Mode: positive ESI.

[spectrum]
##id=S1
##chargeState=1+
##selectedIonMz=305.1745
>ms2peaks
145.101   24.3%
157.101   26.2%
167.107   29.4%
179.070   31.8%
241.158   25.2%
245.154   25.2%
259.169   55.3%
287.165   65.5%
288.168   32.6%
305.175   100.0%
Ion formula C18H25O4+; adduct and structure open. Retention 542 s.
Peaks: 145.101 C11H13+ (loss of C7H12O4); 157.101 C12H13+ (loss of C6H12O4); 167.107 C10H15O2+ (loss of C8H10O2); 179.070 C10H11O3+ (loss of C8H14O); 245.154 C16H21O2+ (loss of C2H4O2); 259.169 C17H23O2+ (loss of CH2O2); 287.165 C18H23O3+ (loss of H2O); 305.175 C18H25O4+ precursor

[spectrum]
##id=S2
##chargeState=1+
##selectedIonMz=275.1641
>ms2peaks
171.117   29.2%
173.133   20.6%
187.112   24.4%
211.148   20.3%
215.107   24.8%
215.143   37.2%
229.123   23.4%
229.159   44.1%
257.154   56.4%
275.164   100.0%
Ion formula C17H23O3+; adduct and structure open. Retention 541 s.
Peaks: 171.117 C13H15+ (loss of C4H8O3); 173.133 C13H17+ (loss of C4H6O3); 187.112 C13H15O+ (loss of C4H8O2); 215.107 C14H15O2+ (loss of C3H8O); 215.143 C15H19O+ (loss of C2H4O2); 229.123 C15H17O2+ (loss of C2H6O); 229.159 C16H21O+ (loss of CH2O2); 257.154 C17H21O2+ (loss of H2O); 275.164 C17H23O3+ precursor

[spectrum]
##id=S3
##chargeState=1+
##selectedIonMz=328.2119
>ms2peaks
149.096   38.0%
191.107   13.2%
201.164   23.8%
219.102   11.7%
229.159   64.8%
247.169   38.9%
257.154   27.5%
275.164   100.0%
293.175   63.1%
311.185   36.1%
Likely formula C17H26O5 ([M+NH4]+, ion C17H30NO5+). Retention 539 s.
Peaks: 149.096 C10H13O+ (loss of C7H17NO4); 201.164 C15H21+ (loss of C2H9NO5); 229.159 C16H21O+ (loss of CH9NO4); 247.169 C16H23O2+ (loss of CH7NO3); 257.154 C17H21O2+ (loss of H9NO3); 275.164 C17H23O3+ (loss of 2 H2O + NH3)

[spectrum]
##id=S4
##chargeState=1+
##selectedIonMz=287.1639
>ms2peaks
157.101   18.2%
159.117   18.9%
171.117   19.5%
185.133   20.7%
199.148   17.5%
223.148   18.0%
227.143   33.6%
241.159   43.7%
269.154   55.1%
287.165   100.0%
Ion formula C18H23O3+; adduct and structure open. Retention 573 s.
Peaks: 157.101 C12H13+ (loss of C6H10O3); 159.117 C12H15+ (loss of C6H8O3); 171.117 C13H15+ (loss of C5H8O3); 185.133 C14H17+ (loss of C4H6O3); 199.148 C15H19+ (loss of C3H4O3); 223.148 C17H19+ (loss of CH2O2 + H2O); 227.143 C16H19O+ (loss of C2H4O2); 241.159 C17H21O+ (loss of CH2O2); 269.154 C18H21O2+ (loss of H2O); 287.165 C18H23O3+ precursor

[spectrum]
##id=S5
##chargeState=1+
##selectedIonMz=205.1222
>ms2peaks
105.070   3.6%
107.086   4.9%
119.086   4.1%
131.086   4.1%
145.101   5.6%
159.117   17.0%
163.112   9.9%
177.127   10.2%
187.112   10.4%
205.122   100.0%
Ion formula C13H17O2+; adduct and structure open. Retention 561 s.
Peaks: 105.070 C8H9+ (loss of C5H8O2); 107.086 C8H11+ (loss of C5H6O2); 119.086 C9H11+ (loss of C4H6O2); 131.086 C10H11+ (loss of C3H6O2); 145.101 C11H13+ (loss of C2H4O2); 159.117 C12H15+ (loss of CH2O2); 163.112 C11H15O+ (loss of C2H2O); 177.127 C12H17O+ (loss of CO); 187.112 C13H15O+ (loss of H2O); 205.122 C13H17O2+ precursor

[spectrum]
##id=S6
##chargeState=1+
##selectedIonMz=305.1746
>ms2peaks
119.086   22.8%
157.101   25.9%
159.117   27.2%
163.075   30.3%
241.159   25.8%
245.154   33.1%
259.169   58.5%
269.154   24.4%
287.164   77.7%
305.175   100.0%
Ion formula C18H25O4+; adduct and structure open. Retention 549 s.
Peaks: 119.086 C9H11+ (loss of C9H14O4); 157.101 C12H13+ (loss of C6H12O4); 159.117 C12H15+ (loss of C6H10O4); 163.075 C10H11O2+ (loss of C8H14O2); 241.159 C17H21O+ (loss of CH2O2 + H2O); 245.154 C16H21O2+ (loss of C2H4O2); 269.154 C18H21O2+ (loss of 2 H2O); 287.164 C18H23O3+ (loss of H2O); 305.175 C18H25O4+ precursor

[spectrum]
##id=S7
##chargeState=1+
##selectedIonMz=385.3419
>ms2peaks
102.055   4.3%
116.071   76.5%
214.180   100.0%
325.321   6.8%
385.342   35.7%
Likely formula C22H44N2O3 ([M+H]+, ion C22H45N2O3+). Class: Organonitrogen compounds. Retention 564 s.
Peaks: 102.055 C4H8NO2+; 116.071 C5H10NO2+; 214.180 C12H24NO2+ (loss of C10H21NO); 385.342 C22H45N2O3+ precursor

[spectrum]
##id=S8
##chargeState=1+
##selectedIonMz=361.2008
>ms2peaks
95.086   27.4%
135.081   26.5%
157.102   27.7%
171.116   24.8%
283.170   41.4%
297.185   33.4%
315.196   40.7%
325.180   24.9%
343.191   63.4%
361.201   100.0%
Ion formula C21H29O5+; adduct and structure open. Retention 545 s.
Peaks: 95.086 C7H11+; 135.081 C9H11O+; 157.102 C12H13+; 283.170 C19H23O2+ (loss of C2H6O3); 297.185 C20H25O2+ (loss of CH2O2 + H2O); 315.196 C20H27O3+ (loss of CH2O2); 325.180 C21H25O3+ (loss of 2 H2O); 343.191 C21H27O4+ (loss of H2O); 361.201 C21H29O5+ precursor

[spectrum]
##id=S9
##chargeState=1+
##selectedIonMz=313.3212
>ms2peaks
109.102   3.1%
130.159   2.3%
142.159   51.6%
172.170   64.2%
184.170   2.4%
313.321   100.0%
Likely formula C19H40N2O ([M+H]+, ion C19H41N2O+). Class: Carboxylic acids and derivatives. Retention 577 s.
Peaks: 109.102 C8H13+; 142.159 C9H20N+ (loss of C10H21NO); 172.170 C10H22NO+ (loss of C9H19N); 313.321 C19H41N2O+ precursor
Ranked candidates for C19H40N2O [M+H]+: CCCCCCCCNCCC(=O)NCCCCCCCC (in silico) (10%); not listed (90%)

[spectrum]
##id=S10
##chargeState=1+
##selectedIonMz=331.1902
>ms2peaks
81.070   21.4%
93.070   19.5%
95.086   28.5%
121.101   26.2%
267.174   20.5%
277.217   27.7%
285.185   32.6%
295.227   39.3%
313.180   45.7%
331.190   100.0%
Ion formula C20H27O4+; adduct and structure open. Retention 542 s.
Peaks: 81.070 C6H9+; 93.070 C7H9+; 95.086 C7H11+; 121.101 C9H13+; 267.174 C19H23O+ (loss of CH2O2 + H2O); 285.185 C19H25O2+ (loss of CH2O2); 313.180 C20H25O3+ (loss of H2O); 331.190 C20H27O4+ precursor

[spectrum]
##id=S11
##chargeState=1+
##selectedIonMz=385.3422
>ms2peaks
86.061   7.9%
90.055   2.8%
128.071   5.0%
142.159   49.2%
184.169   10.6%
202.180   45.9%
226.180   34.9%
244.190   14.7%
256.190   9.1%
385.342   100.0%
Likely formula C22H44N2O3 ([M+H]+, ion C22H45N2O3+). Retention 558 s.
Peaks: 86.061 C4H8NO+; 90.055 C3H8NO2+; 128.071 C6H10NO2+; 142.159 C9H20N+; 184.169 C11H22NO+; 202.180 C11H24NO2+ (loss of C11H21NO); 226.180 C13H24NO2+ (loss of C9H21NO); 385.342 C22H45N2O3+ precursor

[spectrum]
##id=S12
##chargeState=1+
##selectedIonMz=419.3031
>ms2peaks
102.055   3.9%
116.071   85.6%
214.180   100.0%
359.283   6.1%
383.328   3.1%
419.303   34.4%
No confident match or formula. Retention 555 s.

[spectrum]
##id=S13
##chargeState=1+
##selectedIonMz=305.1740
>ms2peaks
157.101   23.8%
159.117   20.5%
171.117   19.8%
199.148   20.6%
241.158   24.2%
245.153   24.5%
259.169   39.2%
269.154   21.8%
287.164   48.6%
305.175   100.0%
Ion formula C18H25O4+; adduct and structure open. Retention 563 s.
Peaks: 157.101 C12H13+ (loss of C6H12O4); 159.117 C12H15+ (loss of C6H10O4); 171.117 C13H15+ (loss of C5H10O4); 199.148 C15H19+ (loss of C3H6O4); 241.158 C17H21O+ (loss of CH2O2 + H2O); 269.154 C18H21O2+ (loss of 2 H2O); 287.164 C18H23O3+ (loss of H2O); 305.175 C18H25O4+ precursor

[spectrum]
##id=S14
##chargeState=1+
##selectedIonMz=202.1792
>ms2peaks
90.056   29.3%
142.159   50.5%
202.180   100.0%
Likely formula C11H23NO2 ([M+H]+, ion C11H24NO2+). Class: Carboxylic acids and derivatives. Retention 568 s.
Peaks: 90.056 C3H8NO2+ (loss of C8H16); 142.159 C9H20N+ (loss of C2H4O2); 202.180 C11H24NO2+ precursor

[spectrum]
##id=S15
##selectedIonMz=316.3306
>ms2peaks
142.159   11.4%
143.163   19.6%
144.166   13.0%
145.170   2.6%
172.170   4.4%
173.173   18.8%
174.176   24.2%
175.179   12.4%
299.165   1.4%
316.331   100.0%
Unassigned. Retention 570 s.

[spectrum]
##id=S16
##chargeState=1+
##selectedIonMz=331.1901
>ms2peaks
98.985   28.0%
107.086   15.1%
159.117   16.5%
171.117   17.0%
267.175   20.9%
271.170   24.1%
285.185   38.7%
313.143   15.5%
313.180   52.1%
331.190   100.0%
Ion formula C20H27O4+; adduct and structure open. Retention 555 s.
Peaks: 107.086 C8H11+; 159.117 C12H15+ (loss of C8H12O4); 171.117 C13H15+ (loss of C7H12O4); 267.175 C19H23O+ (loss of CH2O2 + H2O); 271.170 C18H23O2+ (loss of C2H4O2); 285.185 C19H25O2+ (loss of CH2O2); 313.180 C20H25O3+ (loss of H2O); 331.190 C20H27O4+ precursor

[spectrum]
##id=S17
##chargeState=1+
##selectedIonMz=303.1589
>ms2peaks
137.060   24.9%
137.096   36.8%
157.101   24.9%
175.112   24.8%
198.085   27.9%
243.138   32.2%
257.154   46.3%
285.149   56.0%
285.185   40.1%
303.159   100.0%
Ion formula C18H23O4+; adduct and structure open. Retention 551 s.
Peaks: 137.060 C8H9O2+ (loss of C10H14O2); 137.096 C9H13O+ (loss of C9H10O3); 157.101 C12H13+ (loss of C6H10O4); 175.112 C12H15O+ (loss of C6H8O3); 243.138 C16H19O2+ (loss of C2H4O2); 257.154 C17H21O2+ (loss of CH2O2); 285.149 C18H21O3+ (loss of H2O); 303.159 C18H23O4+ precursor

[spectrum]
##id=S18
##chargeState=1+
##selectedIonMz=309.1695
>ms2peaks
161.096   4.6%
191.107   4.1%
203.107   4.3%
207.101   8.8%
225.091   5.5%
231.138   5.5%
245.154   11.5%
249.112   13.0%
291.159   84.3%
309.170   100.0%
Likely formula C17H24O5 ([M+H]+, ion C17H25O5+). Retention 548 s.
Peaks: 161.096 C11H13O+ (loss of C6H12O4); 191.107 C12H15O2+ (loss of C5H10O3); 203.107 C13H15O2+ (loss of C4H10O3); 207.101 C12H15O3+ (loss of C5H10O2); 225.091 C15H13O2+ (loss of C2H12O3); 231.138 C15H19O2+ (loss of C2H6O3); 245.154 C16H21O2+ (loss of CH2O2 + H2O); 291.159 C17H23O4+ (loss of H2O); 309.170 C17H25O5+ precursor

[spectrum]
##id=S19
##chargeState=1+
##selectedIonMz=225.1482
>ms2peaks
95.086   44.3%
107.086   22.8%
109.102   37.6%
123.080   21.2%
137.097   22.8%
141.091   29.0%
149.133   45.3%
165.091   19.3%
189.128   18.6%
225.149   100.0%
Ion formula C13H21O3+; adduct and structure open. Retention 567 s.
Peaks: 95.086 C7H11+ (loss of C6H10O3); 107.086 C8H11+ (loss of C5H10O3); 109.102 C8H13+ (loss of C5H8O3); 123.080 C8H11O+ (loss of C5H10O2); 137.097 C9H13O+ (loss of C4H8O2); 141.091 C8H13O2+ (loss of C5H8O); 149.133 C11H17+ (loss of C2H4O3); 165.091 C10H13O2+ (loss of C3H8O); 189.128 C13H17O+ (loss of 2 H2O); 225.149 C13H21O3+ precursor

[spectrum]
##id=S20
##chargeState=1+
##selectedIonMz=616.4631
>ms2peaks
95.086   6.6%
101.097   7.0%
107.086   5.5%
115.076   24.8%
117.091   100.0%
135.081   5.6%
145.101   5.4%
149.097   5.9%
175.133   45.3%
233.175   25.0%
[M+NH4]+ of C30H62O11: PPG (10), CC(O)COC(C)COC(C)COC(C)COC(C)COC(C)COC(C)COC(C)COC(C)COC(C)CO, or an isomer much like it. Class: Organooxygen compounds. Retention 552 s.
Peaks: 95.086 C7H11+; 101.097 C6H13O+; 107.086 C8H11+; 115.076 C6H11O2+; 117.091 C6H13O2+; 135.081 C9H11O+; 145.101 C11H13+; 149.097 C10H13O+; 175.133 C9H19O3+; 233.175 C12H25O4+
Ranked candidates for C30H62O11 [M+NH4]+: PPG (10), CC(O)COC(C)COC(C)COC(C)COC(C)COC(C)COC(C)COC(C)COC(C)COC(C)CO (46%); CC(O)COC(C)COC(C)COC(C)COC(C)COCC(C)OCC(C)OCC(C)OCC(C)OCC(C)O (10%); not listed (44%)

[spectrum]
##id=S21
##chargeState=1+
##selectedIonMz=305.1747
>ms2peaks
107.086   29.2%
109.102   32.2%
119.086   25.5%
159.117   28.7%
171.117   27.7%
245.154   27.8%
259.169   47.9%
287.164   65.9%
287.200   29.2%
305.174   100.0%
Ion formula C18H25O4+; adduct and structure open. Retention 574 s.
Peaks: 107.086 C8H11+ (loss of C10H14O4); 109.102 C8H13+ (loss of C10H12O4); 119.086 C9H11+ (loss of C9H14O4); 159.117 C12H15+ (loss of C6H10O4); 171.117 C13H15+ (loss of C5H10O4); 245.154 C16H21O2+ (loss of C2H4O2); 259.169 C17H23O2+ (loss of CH2O2); 287.164 C18H23O3+ (loss of H2O); 305.174 C18H25O4+ precursor

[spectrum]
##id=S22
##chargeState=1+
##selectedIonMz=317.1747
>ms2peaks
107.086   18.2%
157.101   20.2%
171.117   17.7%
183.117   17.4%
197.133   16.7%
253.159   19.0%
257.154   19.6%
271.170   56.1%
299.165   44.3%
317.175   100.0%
Likely formula C19H24O4 ([M+H]+, ion C19H25O4+). Retention 539 s.
Peaks: 107.086 C8H11+; 157.101 C12H13+ (loss of C7H12O4); 171.117 C13H15+ (loss of C6H10O4); 183.117 C14H15+ (loss of C5H10O4); 197.133 C15H17+ (loss of C4H8O4); 253.159 C18H21O+ (loss of CH2O2 + H2O); 257.154 C17H21O2+ (loss of C2H4O2); 271.170 C18H23O2+ (loss of CH2O2); 299.165 C19H23O3+ (loss of H2O); 317.175 C19H25O4+ precursor

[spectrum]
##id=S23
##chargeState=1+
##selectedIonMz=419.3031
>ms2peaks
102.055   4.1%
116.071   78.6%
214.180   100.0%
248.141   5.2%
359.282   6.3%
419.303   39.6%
Unassigned. Retention 561 s.

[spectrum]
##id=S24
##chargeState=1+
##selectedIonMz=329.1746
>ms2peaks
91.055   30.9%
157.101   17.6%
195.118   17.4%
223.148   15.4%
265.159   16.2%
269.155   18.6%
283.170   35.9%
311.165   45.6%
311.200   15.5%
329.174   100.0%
Ion formula C20H25O4+; adduct and structure open. Retention 573 s.
Peaks: 91.055 C7H7+; 157.101 C12H13+ (loss of C8H12O4); 195.118 C15H15+ (loss of C5H10O4); 223.148 C17H19+ (loss of C3H6O4); 265.159 C19H21O+ (loss of CH2O2 + H2O); 269.155 C18H21O2+ (loss of C2H4O2); 283.170 C19H23O2+ (loss of CH2O2); 311.165 C20H23O3+ (loss of H2O); 329.174 C20H25O4+ precursor

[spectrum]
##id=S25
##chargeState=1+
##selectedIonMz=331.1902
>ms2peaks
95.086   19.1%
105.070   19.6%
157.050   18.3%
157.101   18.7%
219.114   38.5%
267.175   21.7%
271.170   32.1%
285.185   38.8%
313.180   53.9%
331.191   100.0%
Ion formula C20H27O4+; adduct and structure open. Retention 575 s.
Peaks: 95.086 C7H11+; 105.070 C8H9+; 157.050 C7H9O4+ (loss of C13H18); 157.101 C12H13+ (loss of C8H14O4); 267.175 C19H23O+ (loss of CH2O2 + H2O); 271.170 C18H23O2+ (loss of C2H4O2); 285.185 C19H25O2+ (loss of CH2O2); 313.180 C20H25O3+ (loss of H2O); 331.191 C20H27O4+ precursor

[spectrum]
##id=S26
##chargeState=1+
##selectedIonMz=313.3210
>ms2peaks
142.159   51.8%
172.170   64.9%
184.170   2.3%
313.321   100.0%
Likely formula C19H40N2O ([M+H]+, ion C19H41N2O+). Class: Carboxylic acids and derivatives. Retention 571 s.
Peaks: 142.159 C9H20N+ (loss of C10H21NO); 172.170 C10H22NO+ (loss of C9H19N); 313.321 C19H41N2O+ precursor
Ranked candidates for C19H40N2O [M+H]+: CCCCCCCCNCCC(=O)NCCCCCCCC (in silico) (10%); not listed (90%)

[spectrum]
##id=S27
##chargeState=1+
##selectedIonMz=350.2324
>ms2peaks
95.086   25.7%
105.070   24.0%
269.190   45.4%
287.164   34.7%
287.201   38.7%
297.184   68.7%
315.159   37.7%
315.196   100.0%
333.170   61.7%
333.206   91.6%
Likely formula C20H28O4 ([M+NH4]+, ion C20H32NO4+). Retention 554 s.
Peaks: 95.086 C7H11+; 105.070 C8H9+; 269.190 C19H25O+ (loss of CH7NO3); 287.164 C18H23O3+ (loss of C2H9NO); 287.201 C19H27O2+ (loss of CH5NO2); 315.196 C20H27O3+ (loss of H2O + NH3); 333.206 C20H29O4+ (loss of NH3)

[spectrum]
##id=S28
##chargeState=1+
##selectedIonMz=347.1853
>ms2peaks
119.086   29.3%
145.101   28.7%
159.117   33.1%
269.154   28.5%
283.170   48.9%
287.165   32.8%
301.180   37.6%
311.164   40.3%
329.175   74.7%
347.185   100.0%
Ion formula C20H27O5+; adduct and structure open. Retention 538 s.
Peaks: 119.086 C9H11+; 145.101 C11H13+; 159.117 C12H15+ (loss of C8H12O5); 269.154 C18H21O2+ (loss of C2H6O3); 283.170 C19H23O2+ (loss of CH2O2 + H2O); 287.165 C18H23O3+ (loss of C2H4O2); 301.180 C19H25O3+ (loss of CH2O2); 311.164 C20H23O3+ (loss of 2 H2O); 329.175 C20H25O4+ (loss of H2O); 347.185 C20H27O5+ precursor

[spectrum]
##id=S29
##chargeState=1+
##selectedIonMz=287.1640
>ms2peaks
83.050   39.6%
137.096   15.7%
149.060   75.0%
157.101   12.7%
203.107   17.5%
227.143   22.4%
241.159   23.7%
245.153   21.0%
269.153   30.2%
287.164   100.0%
Ion formula C18H23O3+; adduct and structure open. Retention 551 s.
Peaks: 83.050 C5H7O+; 137.096 C9H13O+ (loss of C9H10O2); 149.060 C9H9O2+ (loss of C9H14O); 157.101 C12H13+ (loss of C6H10O3); 203.107 C13H15O2+ (loss of C5H8O); 227.143 C16H19O+ (loss of C2H4O2); 241.159 C17H21O+ (loss of CH2O2); 269.153 C18H21O2+ (loss of H2O); 287.164 C18H23O3+ precursor

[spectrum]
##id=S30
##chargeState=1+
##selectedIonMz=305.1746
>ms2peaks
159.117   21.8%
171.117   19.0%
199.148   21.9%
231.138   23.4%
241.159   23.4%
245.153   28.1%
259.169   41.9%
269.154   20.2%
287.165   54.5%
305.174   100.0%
Ion formula C18H25O4+; adduct and structure open. Retention 557 s.
Peaks: 159.117 C12H15+ (loss of C6H10O4); 171.117 C13H15+ (loss of C5H10O4); 199.148 C15H19+ (loss of C3H6O4); 231.138 C15H19O2+ (loss of C3H6O2); 241.159 C17H21O+ (loss of CH2O2 + H2O); 245.153 C16H21O2+ (loss of C2H4O2); 259.169 C17H23O2+ (loss of CH2O2); 269.154 C18H21O2+ (loss of 2 H2O); 287.165 C18H23O3+ (loss of H2O); 305.174 C18H25O4+ precursor

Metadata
Source given for the study: environmental samples
Acquired on: Q Exactive
Preparation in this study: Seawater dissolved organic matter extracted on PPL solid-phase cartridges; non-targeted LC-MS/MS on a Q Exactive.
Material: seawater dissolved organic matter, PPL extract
Extract: PPL solid-phase extraction
Setting: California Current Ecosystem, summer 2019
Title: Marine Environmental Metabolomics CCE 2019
